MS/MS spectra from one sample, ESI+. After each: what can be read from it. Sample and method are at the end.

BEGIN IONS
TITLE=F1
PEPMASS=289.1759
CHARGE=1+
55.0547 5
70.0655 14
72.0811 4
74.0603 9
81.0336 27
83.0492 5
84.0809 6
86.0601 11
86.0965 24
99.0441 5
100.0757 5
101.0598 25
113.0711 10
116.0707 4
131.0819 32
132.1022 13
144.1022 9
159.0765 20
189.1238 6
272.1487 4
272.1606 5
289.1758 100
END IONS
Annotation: Best ion formula, uncertain: C13H25N2O5+. Estimated probability 0.77. RT 0.8 min.
Fragment ions: m/z 55.0547 C4H7+ | m/z 70.0655 C4H8N+ | m/z 72.0811 C4H10N+ | m/z 74.0603 C3H8NO+ | m/z 81.0336 C5H5O+ | m/z 83.0492 C5H7O+ | m/z 84.0809 C5H10N+ | m/z 86.0601 C4H8NO+ | m/z 86.0965 C5H12N+ | m/z 99.0441 C5H7O2+ | m/z 100.0757 C5H10NO+ | m/z 101.0598 C5H9O2+ | m/z 113.0711 C5H9N2O+ | m/z 116.0707 C5H10NO2+ | m/z 131.0819 C5H11N2O2+ | m/z 132.1022 C6H14NO2+ | m/z 144.1022 C7H14NO2+ | m/z 159.0765 C6H11N2O3+ | m/z 189.1238 C8H17N2O3+ | m/z 272.1487 C13H22NO5+ (loss of NH3) | m/z 289.1758 precursor

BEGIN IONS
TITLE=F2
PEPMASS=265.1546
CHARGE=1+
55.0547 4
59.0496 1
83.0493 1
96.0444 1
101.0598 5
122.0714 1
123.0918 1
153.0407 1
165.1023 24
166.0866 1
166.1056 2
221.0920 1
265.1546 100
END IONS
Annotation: Composition C14H21N2O3+; not identified further. Estimated probability 0.99. RT 0.8 min.
Fragment ions: m/z 55.0547 C4H7+ | m/z 83.0493 C5H7O+ | m/z 101.0598 C5H9O2+ | m/z 123.0918 C7H11N2+ | m/z 165.1023 C9H13N2O+ | m/z 265.1546 precursor

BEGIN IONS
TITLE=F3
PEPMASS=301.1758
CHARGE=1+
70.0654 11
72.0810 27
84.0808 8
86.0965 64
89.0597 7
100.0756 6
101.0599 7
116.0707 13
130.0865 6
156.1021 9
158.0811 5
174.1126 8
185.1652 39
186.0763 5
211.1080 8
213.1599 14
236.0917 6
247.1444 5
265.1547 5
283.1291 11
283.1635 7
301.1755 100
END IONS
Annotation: Composition C14H25N2O5+; not identified further. Estimated probability 0.93. RT 0.7 min.
Fragment ions: m/z 70.0654 C4H8N+ | m/z 72.0810 C4H10N+ | m/z 84.0808 C5H10N+ | m/z 86.0965 C5H12N+ | m/z 89.0597 C4H9O2+ | m/z 100.0756 C5H10NO+ | m/z 101.0599 C5H9O2+ | m/z 116.0707 C5H10NO2+ | m/z 130.0865 C6H12NO2+ | m/z 156.1021 C8H14NO2+ | m/z 158.0811 C7H12NO3+ | m/z 174.1126 C8H16NO3+ | m/z 185.1652 C10H21N2O+ | m/z 186.0763 C8H12NO4+ | m/z 211.1080 C10H15N2O3+ (loss of C4H10O2) | m/z 213.1599 C11H21N2O2+ (loss of C3H4O3) | m/z 247.1444 C14H19N2O2+ (loss of 3 H2O) | m/z 265.1547 C14H21N2O3+ (loss of 2 H2O) | m/z 301.1755 precursor

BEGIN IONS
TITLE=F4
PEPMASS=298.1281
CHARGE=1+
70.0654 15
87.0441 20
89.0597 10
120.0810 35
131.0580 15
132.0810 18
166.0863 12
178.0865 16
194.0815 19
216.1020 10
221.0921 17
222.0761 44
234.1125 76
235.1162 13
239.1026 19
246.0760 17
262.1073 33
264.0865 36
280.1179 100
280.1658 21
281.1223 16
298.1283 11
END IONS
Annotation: Ion C14H20NO6+, likely [M+H]+ of C14H19NO6; structure open. Estimated probability 0.93. RT 0.7 min.
Fragment ions: m/z 70.0654 C4H8N+ | m/z 87.0441 C4H7O2+ | m/z 89.0597 C4H9O2+ | m/z 120.0810 C8H10N+ | m/z 132.0810 C9H10N+ | m/z 166.0863 C9H12NO2+ | m/z 178.0865 C10H12NO2+ | m/z 194.0815 C10H12NO3+ | m/z 216.1020 C13H14NO2+ (loss of CH6O4) | m/z 222.0761 C11H12NO4+ (loss of C3H8O2) | m/z 234.1125 C13H16NO3+ (loss of CH2O2 + H2O) | m/z 246.0760 C13H12NO4+ (loss of CH8O2) | m/z 262.1073 C14H16NO4+ (loss of 2 H2O) | m/z 264.0865 C13H14NO5+ (loss of CH6O) | m/z 280.1179 C14H18NO5+ (loss of H2O) | m/z 298.1283 precursor

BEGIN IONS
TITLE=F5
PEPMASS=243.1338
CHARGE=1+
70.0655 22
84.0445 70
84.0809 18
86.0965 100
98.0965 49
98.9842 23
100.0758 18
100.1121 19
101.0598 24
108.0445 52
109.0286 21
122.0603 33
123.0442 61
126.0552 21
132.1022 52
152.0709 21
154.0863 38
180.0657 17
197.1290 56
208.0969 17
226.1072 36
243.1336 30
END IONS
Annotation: Composition C11H19N2O4+; not identified further. Estimated probability 1.00. RT 0.8 min.
Fragment ions: m/z 70.0655 C4H8N+ | m/z 84.0445 C4H6NO+ | m/z 84.0809 C5H10N+ | m/z 86.0965 C5H12N+ | m/z 98.0965 C6H12N+ | m/z 100.0758 C5H10NO+ | m/z 100.1121 C6H14N+ | m/z 101.0598 C5H9O2+ | m/z 108.0445 C6H6NO+ | m/z 109.0286 C6H5O2+ | m/z 122.0603 C7H8NO+ | m/z 123.0442 C7H7O2+ | m/z 126.0552 C6H8NO2+ | m/z 132.1022 C6H14NO2+ | m/z 152.0709 C8H10NO2+ (loss of C3H9NO2) | m/z 154.0863 C8H12NO2+ (loss of C3H7NO2) | m/z 180.0657 C9H10NO3+ (loss of C2H9NO) | m/z 197.1290 C10H17N2O2+ (loss of CH2O2) | m/z 208.0969 C11H14NO3+ (loss of H2O + NH3) | m/z 226.1072 C11H16NO4+ (loss of NH3) | m/z 243.1336 precursor

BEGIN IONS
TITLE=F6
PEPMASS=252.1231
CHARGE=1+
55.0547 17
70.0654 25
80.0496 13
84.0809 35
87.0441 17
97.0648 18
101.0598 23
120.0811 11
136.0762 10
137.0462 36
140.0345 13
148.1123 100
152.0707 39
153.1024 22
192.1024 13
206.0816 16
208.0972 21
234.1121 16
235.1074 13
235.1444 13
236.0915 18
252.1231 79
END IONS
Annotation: Composition C13H18NO4+; not identified further. Estimated probability 1.00. RT 0.8 min.
Fragment ions: m/z 55.0547 C4H7+ | m/z 70.0654 C4H8N+ | m/z 80.0496 C5H6N+ | m/z 84.0809 C5H10N+ | m/z 87.0441 C4H7O2+ | m/z 97.0648 C6H9O+ | m/z 101.0598 C5H9O2+ | m/z 120.0811 C8H10N+ | m/z 136.0762 C8H10NO+ | m/z 140.0345 C6H6NO3+ | m/z 148.1123 C10H14N+ | m/z 152.0707 C8H10NO2+ | m/z 192.1024 C11H14NO2+ (loss of C2H4O2) | m/z 206.0816 C11H12NO3+ (loss of C2H6O) | m/z 208.0972 C11H14NO3+ (loss of C2H4O) | m/z 234.1121 C13H16NO3+ (loss of H2O) | m/z 236.0915 C12H14NO4+ (loss of CH4) | m/z 252.1231 precursor

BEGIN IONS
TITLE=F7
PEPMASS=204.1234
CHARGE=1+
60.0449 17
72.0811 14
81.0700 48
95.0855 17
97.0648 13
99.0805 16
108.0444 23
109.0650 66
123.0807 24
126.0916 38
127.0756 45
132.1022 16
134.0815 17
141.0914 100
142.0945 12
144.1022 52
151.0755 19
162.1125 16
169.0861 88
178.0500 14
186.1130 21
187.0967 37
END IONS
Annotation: Composition C9H18NO4+; not identified further. Estimated probability 0.99. RT 0.8 min.
Fragment ions: m/z 60.0449 C2H6NO+ | m/z 72.0811 C4H10N+ | m/z 81.0700 C6H9+ | m/z 95.0855 C7H11+ | m/z 97.0648 C6H9O+ | m/z 99.0805 C6H11O+ | m/z 108.0444 C6H6NO+ (loss of C3H12O3) | m/z 109.0650 C7H9O+ (loss of C2H9NO3) | m/z 123.0807 C8H11O+ (loss of CH7NO3) | m/z 126.0916 C7H12NO+ (loss of C2H6O3) | m/z 127.0756 C7H11O2+ (loss of C2H7NO2) | m/z 132.1022 C6H14NO2+ (loss of C3H4O2) | m/z 134.0815 C5H12NO3+ (loss of C4H6O) | m/z 141.0914 C8H13O2+ (loss of CH5NO2) | m/z 144.1022 C7H14NO2+ (loss of C2H4O2) | m/z 151.0755 C9H11O2+ (loss of 2 H2O + NH3) | m/z 162.1125 C7H16NO3+ (loss of C2H2O) | m/z 169.0861 C9H13O3+ (loss of H2O + NH3) | m/z 186.1130 C9H16NO3+ (loss of H2O) | m/z 187.0967 C9H15O4+ (loss of NH3)

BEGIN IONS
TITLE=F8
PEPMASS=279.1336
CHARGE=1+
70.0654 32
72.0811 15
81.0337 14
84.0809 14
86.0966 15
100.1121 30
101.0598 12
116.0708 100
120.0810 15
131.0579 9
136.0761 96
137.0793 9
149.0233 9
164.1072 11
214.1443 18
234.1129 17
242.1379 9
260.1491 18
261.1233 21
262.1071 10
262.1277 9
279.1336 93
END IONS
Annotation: Ion C14H19N2O4+, likely [M+H]+ of C14H18N2O4; structure open. Estimated probability 0.99. RT 0.8 min.
Fragment ions: m/z 70.0654 C4H8N+ | m/z 72.0811 C4H10N+ | m/z 81.0337 C5H5O+ | m/z 84.0809 C5H10N+ | m/z 86.0966 C5H12N+ | m/z 100.1121 C6H14N+ | m/z 101.0598 C5H9O2+ | m/z 116.0708 C5H10NO2+ | m/z 120.0810 C8H10N+ | m/z 136.0761 C8H10NO+ | m/z 149.0233 C8H5O3+ | m/z 164.1072 C10H14NO+ | m/z 234.1129 C13H16NO3+ (loss of CH3NO) | m/z 261.1233 C14H17N2O3+ (loss of H2O) | m/z 262.1071 C14H16NO4+ (loss of NH3) | m/z 279.1336 precursor
Ranked candidates for C14H18N2O4 [M+H]+: tyrosyl-proline, NC(Cc1ccc(O)cc1)C(=O)N1CCCC1C(=O)O, p=0.29 | something else, p=0.71

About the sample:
Species: Homo sapiens
MS platform: Q Exactive
Study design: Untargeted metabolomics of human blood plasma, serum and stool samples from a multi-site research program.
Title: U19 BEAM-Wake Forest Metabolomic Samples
Tags: Serum, Plasma, Fecal
